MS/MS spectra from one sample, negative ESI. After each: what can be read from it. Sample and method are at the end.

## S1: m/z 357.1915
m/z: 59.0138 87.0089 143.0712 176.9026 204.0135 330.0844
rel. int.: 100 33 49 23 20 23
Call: The ion is C18H29O7-. RT = 564 s Collision energy 30.
Fragment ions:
- m/z 59.0138 C2H3O2-
- m/z 87.0089 C3H3O3-
- m/z 143.0712 C7H11O3-

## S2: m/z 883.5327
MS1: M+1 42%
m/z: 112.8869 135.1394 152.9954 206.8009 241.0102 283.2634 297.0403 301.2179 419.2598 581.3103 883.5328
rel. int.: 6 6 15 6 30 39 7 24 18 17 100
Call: The ion is C47H80O13P-. Likely class: Glycerophospholipids. RT = 564 s Collision energy 30.
Fragment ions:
- m/z 152.9954 C3H6O5P-
- m/z 283.2634 C18H35O2-
- m/z 297.0403 C16H9O6-
- m/z 301.2179 C20H29O2-
- m/z 419.2598 C28H35O3-
- m/z 581.3103 C27H50O11P-
- m/z 883.5328 C47H80O13P- precursor

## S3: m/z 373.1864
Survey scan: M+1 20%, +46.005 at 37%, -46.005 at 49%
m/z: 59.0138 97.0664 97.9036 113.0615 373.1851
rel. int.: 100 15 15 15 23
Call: The ion is C18H29O8-. RT = 564 s Collision energy 30.
Fragment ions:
- m/z 59.0138 C2H3O2-
- m/z 97.0664 C6H9O-
- m/z 113.0615 C6H9O2-
- m/z 373.1851 C18H29O8- precursor

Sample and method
Species: Caenorhabditis elegans
Instrument: Thermo Orbitrap ID-X Tribrid
Preparation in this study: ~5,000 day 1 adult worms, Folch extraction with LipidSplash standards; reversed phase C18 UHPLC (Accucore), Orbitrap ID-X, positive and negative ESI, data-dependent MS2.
Time: day 1 adult
Medium: NGM plates with OP50, 51 mM NaCl
Genotype: osm-8(dr170) mutant
Method: negative mode lipidomics, C18
Material: whole worms (day 1 adults)
Project: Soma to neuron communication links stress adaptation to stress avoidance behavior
